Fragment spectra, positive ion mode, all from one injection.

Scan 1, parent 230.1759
55.0547, 26% "C4H7+ loss of C8H17NO3" | 67.0532, 33% "C5H7+ loss of C7H17NO3" | 69.0693, 54% "C5H9+ loss of C7H15NO3" | 79.0530, 16% "C6H7+ loss of C6H17NO3" | 81.0685, 25% | 83.0868, 78% |
93.0705, 22% "C7H9+ loss of C5H15NO3" | 95.0839, 18% | 149.1325, 80% "C11H17+ loss of CH7NO3" | 166.1583, 100% "C11H20N+ loss of CH2O2 + H2O" | 167.1417, 28% "C11H19O+ loss of CH5NO2" | 184.1678, 23% |
194.1526, 85% "C12H20NO+ loss of 2 H2O" | 212.1644, 44% "C12H22NO2+ loss of H2O"
Call: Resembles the [M+H]+ spectrum of Dodecanedioic acid (O=C(O)CCCCCCCCCCC(=O)O, m/z 231.1591); the precursor differs by +HN -O. 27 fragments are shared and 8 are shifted. Likely C12H23NO3, observed as [M+H]+. Most simply O replaced by NH (such as acid to amide), position undetermined. Treat the relationship as a lead only. Observed at 1083 s.

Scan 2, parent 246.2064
57.0688, 4% "C4H9+ loss of C9H19NO3" | 70.0662, 5% | 71.0855, 20% "C5H11+ loss of C8H17NO3" | 88.0750, 100% "C4H10NO+ loss of C9H18O2" | 106.0867, 22% "C4H12NO2+ loss of C9H16O" | 141.1269, 12% "C9H17O+ loss of C4H11NO2" |
185.1530, 18% "C11H21O2+ loss of C2H7NO"
Call: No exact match. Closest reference: Lauryl diethanolamide, CCCCCCCCCCCC(=O)N(CCO)CCO ([M+H]+ 288.2533), shifted by -42.0470 (-C3H6). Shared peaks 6, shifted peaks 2. So [M+H]+ of C13H27NO3. Probably C3H6 fewer (shorter chain); the site is not known. Treat the relationship as a lead only. Observed at 1184 s.

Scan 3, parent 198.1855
55.0544, 100% "C4H7+ loss of C8H17NO" | 57.0330, 19% "C3H5O+ loss of C9H19N" | 57.0668, 10% | 69.0713, 23% | 83.0864, 50% | 86.0640, 11% |
91.0551, 10% | 95.0444, 23% | 97.1014, 43% "C7H13+ loss of C5H11NO" | 111.0800, 43% "C7H11O+ loss of C5H13N" | 121.0976, 10% | 135.1162, 13% "C10H15+ loss of C2H9NO" |
181.1583, 10% "C12H21O+ loss of NH3" | 198.1866, 15% "C12H24NO+ precursor"
Call: Composition C12H24NO+; not identified further. Observed at 1235 s.

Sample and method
Instrument: 6530A Q-TOF LC/MS
Preparation in this study: Cells washed with PBS, extracted with methanol:acetonitrile:ethyl acetate (1:1:1) by sonication, resuspended in water:acetonitrile 80:20. Nano-LC C18 with Q-TOF 6530 in positive mode, data-dependent MS2.
Run type: pooled QC
Project: Vibrio cholerae in planktonic and biofilm growth modes exposed to Ag nanoparticles
